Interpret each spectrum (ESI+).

MsmsSpectrum(spectrum_id=1, z="1+", pepmass=299.2578, mz_array=np.array([81.0700,83.0855,85.0648,95.0852,97.1010,99.0801,109.1009,111.1165,119.0854,121.1008,123.1165,133.1008,135.1166,137.1324,147.1164,217.1938,235.2050,271.2263]), intensity_array=np.array([72,62,52,85,56,40,64,32,18,36,39,27,38,23,25,34,19,100]), annotation=["C6H9+","C6H11+","C5H9O+","C7H11+","C7H13+","C6H11O+","C8H13+ loss of C10H22O3","C8H15+ loss of C10H20O3","C9H11+ loss of C9H24O3","C9H13+ loss of C9H22O3","C9H15+ loss of C9H20O3","C10H13+ loss of C8H22O3","C10H15+ loss of C8H20O3","C10H17+ loss of C8H18O3","C11H15+ loss of C7H20O3","C16H25+ loss of C2H10O3","C16H27O+ loss of C2H8O2","C16H31O3+ loss of C2H4"])
Interpretation: Ion C18H35O3+, likely [M+H]+ of C18H34O3; structure open. Eluted at 429 s.

MsmsSpectrum(spectrum_id=2, z="1+", pepmass=506.2951, mz_array=np.array([81.0700,83.0855,85.1012,89.0596,95.0854,109.1010,123.1166,145.0493,165.1637,183.1740,217.0705,255.1951,327.2161]), intensity_array=np.array([7,7,12,12,24,21,5,14,5,100,13,18,14]), annotation=["C6H9+","C6H11+","C6H13+","C4H9O2+","C7H11+","C8H13+","C9H15+","C6H9O4+","C12H21+","C12H23O+","C9H13O6+","C15H27O3+","C18H31O5+ loss of C6H13NO5"])
Interpretation: Ion C24H44NO10+, likely [M+NH4]+ of C24H40O10; structure open. Class: Carboxylic acids and derivatives. Eluted at 430 s.
Structure candidates for C24H40O10 [M+NH4]+, most likely first: CCCCCCCCCCCC(=O)OC(C)C(=O)OC(C)C(=O)OC(C)C(=O)OC(C)C(=O)O (in silico), p=0.16; other, p=0.84

MsmsSpectrum(spectrum_id=3, z="1+", pepmass=611.4718, mz_array=np.array([83.0856,85.1014,87.0441,89.0597,97.1012,117.0910,133.0857,177.1122]), intensity_array=np.array([4,19,8,100,5,5,37,5]), annotation=["C6H11+","C6H13+","C4H7O2+","C4H9O2+","C7H13+","C6H13O2+","C6H13O3+","C8H17O4+"])
Interpretation: Ion formula probably C32H67O10+. Another ion of the same compound would help confirm this. Eluted at 433 s.

MsmsSpectrum(spectrum_id=4, z="1+", pepmass=309.2776, mz_array=np.array([81.0700,83.0856,93.0699,95.0854,97.1012,107.0855,109.1010,119.0852,121.1009,123.1166,133.1013,135.1165,147.1163,149.1329,161.1324,175.1479,245.2264,263.2364]), intensity_array=np.array([84,51,30,93,64,31,61,34,31,23,52,27,34,24,40,23,100,94]), annotation=["C6H9+","C6H11+","C7H9+","C7H11+","C7H13+","C8H11+","C8H13+","C9H11+ loss of C11H26O2","C9H13+ loss of C11H24O2","C9H15+ loss of C11H22O2","C10H13+ loss of C10H24O2","C10H15+ loss of C10H22O2","C11H15+ loss of C9H22O2","C11H17+ loss of C9H20O2","C12H17+ loss of C8H20O2","","C18H29+ loss of C2H8O2","C18H31O+ loss of C2H6O"])
Interpretation: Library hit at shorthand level: FA 18:2 ethyl ester | C20H36O2 | [M+H]+. Class: fatty acid ester. Eluted at 434 s.

MsmsSpectrum(spectrum_id=5, z="1+", pepmass=584.4728, mz_array=np.array([85.1013,87.0441,89.0597,97.1011,117.0909,133.0858,177.1121,285.2788,371.2273,567.4464]), intensity_array=np.array([18,5,100,4,6,45,15,5,5,13]), annotation=["C6H13+","C4H7O2+","C4H9O2+","C7H13+","C6H13O2+","C6H13O3+","C8H17O4+","C18H37O2+","C16H35O9+","C30H63O9+ loss of NH3"])
Interpretation: Level 3: related to the [M+NH4]+ ion of Polidocanol, CCCCCCCCCCCCOCCOCCOCCOCCOCCOCCOCCOCCOCCO, with -O (-15.9949 Da). Ion C30H66NO9+, neutral C30H62O9. Suggests one oxygen fewer (a deoxy form). The scaffold is a hypothesis. Eluted at 434 s.

MsmsSpectrum(spectrum_id=6, z="1+", pepmass=567.4452, mz_array=np.array([85.1012,87.0441,89.0597,97.1014,117.0909,133.0858,177.1122]), intensity_array=np.array([18,5,100,4,5,35,8]), annotation=["C6H13+","C4H7O2+","C4H9O2+","C7H13+","C6H13O2+","C6H13O3+","C8H17O4+"])
Interpretation: Ion formula C30H63O9+; adduct and structure open. Eluted at 434 s.

MsmsSpectrum(spectrum_id=7, z="1+", pepmass=375.3466, mz_array=np.array([85.1012,89.0597,107.0702,133.0858,151.0964]), intensity_array=np.array([17,100,6,16,26]), annotation=["C6H13+","","C4H11O3+","","C6H15O4+"])
Interpretation: Ion formula C22H47O4+; adduct and structure open. Class: Organooxygen compounds. Eluted at 436 s.

MsmsSpectrum(spectrum_id=8, z="1+", pepmass=523.4202, mz_array=np.array([83.0855,85.1012,87.0442,89.0597,97.1012,133.0858,177.1120]), intensity_array=np.array([4,19,5,100,5,34,7]), annotation=["C6H11+","C6H13+","C4H7O2+","","C7H13+","",""])
Interpretation: Ion formula C28H59O8+; adduct and structure open. Class: Organooxygen compounds. Eluted at 436 s.

MsmsSpectrum(spectrum_id=9, z="1+", pepmass=479.3940, mz_array=np.array([85.1012,89.0597,97.1012,133.0858,177.1120]), intensity_array=np.array([19,100,4,30,6]), annotation=["C6H13+","","C7H13+","",""])
Interpretation: Ion formula C26H55O7+; adduct and structure open. Class: Organooxygen compounds. Eluted at 437 s.

MsmsSpectrum(spectrum_id=10, z="1+", pepmass=435.3675, mz_array=np.array([85.1012,89.0597,133.0858,177.1120,239.1487]), intensity_array=np.array([18,100,33,5,6]), annotation=["C6H13+","","","","C10H23O6+ loss of C14H28"])
Interpretation: Ion formula C24H51O6+; adduct and structure open. Class: Organooxygen compounds. Eluted at 438 s.

MsmsSpectrum(spectrum_id=11, z="1+", pepmass=578.3156, mz_array=np.array([81.0699,83.0856,85.1012,89.0599,95.0855,109.1011,123.1165,145.0494,165.1637,183.1741,217.0703,255.1952,289.0919,327.2159]), intensity_array=np.array([7,8,9,6,20,21,4,11,6,100,14,19,5,17]), annotation=["C6H9+","C6H11+","C6H13+","C4H9O2+","C7H11+","C8H13+","C9H15+","C6H9O4+","C12H21+","C12H23O+","C9H13O6+","C15H27O3+","C12H17O8+","C18H31O5+"])
Interpretation: Ion C27H48NO12+, likely [M+NH4]+ of C27H44O12; structure open. Class: Carboxylic acids and derivatives. Eluted at 442 s.
Structure candidates for C27H44O12 [M+NH4]+, most likely first: CCCCCCCCCCCC(=O)OC(C)C(=O)OC(C)C(=O)OC(C)C(=O)OC(C)C(=O)OC(C)C(=O)O (in silico), p=0.10; other, p=0.90

MsmsSpectrum(spectrum_id=12, z="1+", pepmass=303.2891, mz_array=np.array([85.1012,89.0597,107.0702]), intensity_array=np.array([34,100,51]), annotation=["C6H13+","","C4H11O3+ loss of C14H28"])
Interpretation: Ion C18H39O3+, likely [M+H]+ of C18H38O3; structure open. Eluted at 443 s.
Structure candidates for C18H38O3 [M+H]+, most likely first: 2-(2-tetradecoxyethoxy)ethanol, CCCCCCCCCCCCCCOCCOCCO, p=0.35; other, p=0.65

MsmsSpectrum(spectrum_id=13, z="1+", pepmass=311.2584, mz_array=np.array([79.0544,81.0700,83.0855,93.0698,95.0855,97.1013,107.0855,109.1010,121.1010,123.1166,135.1165,137.1324,149.1326,163.1480,173.1317,219.2108,229.1951,247.2059]), intensity_array=np.array([14,41,15,44,25,11,34,15,100,19,47,10,19,8,8,75,31,19]), annotation=["C6H7+","C6H9+","C6H11+","C7H9+","C7H11+","C7H13+","C8H11+","C8H13+","C9H13+ loss of C10H22O3","C9H15+ loss of C10H20O3","C10H15+ loss of C9H20O3","C10H17+ loss of C9H18O3","C11H17+ loss of C8H18O3","C12H19+ loss of C7H16O3","","C16H27+ loss of C3H8O3","C17H25+ loss of C2H10O3","C17H27O+ loss of C2H8O2"])
Interpretation: Ion formula C19H35O3+; adduct and structure open. Eluted at 444 s.

MsmsSpectrum(spectrum_id=14, z="1+", pepmass=463.3992, mz_array=np.array([85.1012,89.0597,97.1013,133.0857,177.1121,239.1484]), intensity_array=np.array([20,100,4,34,6,7]), annotation=["C6H13+","","C7H13+","","","C10H23O6+"])
Interpretation: Ion formula C26H55O6+; adduct and structure open. Eluted at 450 s.

MsmsSpectrum(spectrum_id=15, z="1+", pepmass=656.5295, mz_array=np.array([83.0856,85.1012,87.0440,89.0596,97.1011,117.0908,133.0857,177.1118,313.3097,639.5027]), intensity_array=np.array([4,18,7,100,7,7,46,14,6,9]), annotation=["C6H11+","C6H13+","C4H7O2+","","C7H13+","C6H13O2+","","","C20H41O2+","C34H71O10+ loss of NH3"])
Interpretation: Ion formula C34H74NO10+; adduct and structure open. Class: Organooxygen compounds. Eluted at 470 s.

MsmsSpectrum(spectrum_id=16, z="1+", pepmass=507.4254, mz_array=np.array([83.0855,85.1011,89.0596,97.1011,133.0857,177.1120]), intensity_array=np.array([5,19,100,6,30,7]), annotation=["C6H11+","C6H13+","","C7H13+","",""])
Interpretation: Ion C28H59O7+, likely [M+H]+ of C28H58O7; structure open. Eluted at 474 s.
Structure candidates for C28H58O7 [M+H]+, most likely first: CCCCCCCCCCCCCCCCOCCOCCOCCOCCOCCOCCO, p=0.44; other, p=0.56

MsmsSpectrum(spectrum_id=17, z="1+", pepmass=463.3983, mz_array=np.array([83.0855,85.1012,89.0596,97.1010,133.0857,177.1118,239.1487]), intensity_array=np.array([4,19,100,4,40,6,9]), annotation=["C6H11+","C6H13+","","C7H13+","","","C10H23O6+"])
Interpretation: Ion formula C26H55O6+; adduct and structure open. Class: Organooxygen compounds. Eluted at 475 s.

MsmsSpectrum(spectrum_id=18, z="1+", pepmass=502.4094, mz_array=np.array([81.0699,83.0857,85.1013,95.0854,97.1012,109.1012,119.0856,123.1163,137.0968,155.1065,173.1169,229.1432,313.2734,356.0311,419.4339,467.3724]), intensity_array=np.array([12,12,11,25,6,81,7,5,5,15,24,71,100,5,5,80]), annotation=["C6H9+","C6H11+","C6H13+","C7H11+","C7H13+","C8H13+","C9H11+","C9H15+","C9H13O+","C9H15O2+","C9H17O3+","C12H21O4+","C19H37O3+ loss of C9H19NO3","","","C28H51O5+ loss of H2O + NH3"])
Interpretation: Ion formula C28H56NO6+; adduct and structure open. Class: Glycerolipids. Eluted at 490 s.

MsmsSpectrum(spectrum_id=19, z="1+", pepmass=511.3977, mz_array=np.array([79.0542,81.0701,83.0856,85.1012,93.0698,95.0853,97.1011,107.0854,109.1011,123.1166,125.0959,135.0801,153.0910,171.1380,209.1168,217.1431,493.3875,511.3988]), intensity_array=np.array([13,19,21,11,7,18,52,24,14,7,64,15,14,8,9,29,7,100]), annotation=["C6H7+","C6H9+","C6H11+","C6H13+","C7H9+","C7H11+","C7H13+","C8H11+","C8H13+","C9H15+","C8H13O+","C9H11O+","C9H13O2+","C10H19O2+","C12H17O3+","C11H21O4+","C30H53O5+ loss of H2O","precursor"])
Interpretation: Ion formula probably C30H55O6+. Another ion of the same compound would help confirm this. Eluted at 506 s.

MsmsSpectrum(spectrum_id=20, z="1+", pepmass=411.3617, mz_array=np.array([79.0541,81.0699,85.1010,93.0696,95.0853,105.0699,107.0490,107.0857,109.1009,123.1173,135.1166,137.1318,157.1008,163.1483,164.9544,233.1092,248.1962,411.3616]), intensity_array=np.array([4,41,5,6,10,3,10,3,3,3,4,3,10,3,3,3,3,100]), annotation=["C6H7+","C6H9+","C6H13+","C7H9+","C7H11+","C8H9+","C7H7O+","C8H11+","C8H13+","C9H15+","C10H15+","C10H17+","C12H13+","C12H19+","","","","precursor"])
Interpretation: Ion formula C29H47O+; adduct and structure open. Class: Steroids and steroid derivatives. Eluted at 542 s.

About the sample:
Species named by the depositors: Homo sapiens
Acquired on: Q Exactive
Sample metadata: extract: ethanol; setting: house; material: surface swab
Title: Homechem LCMS data
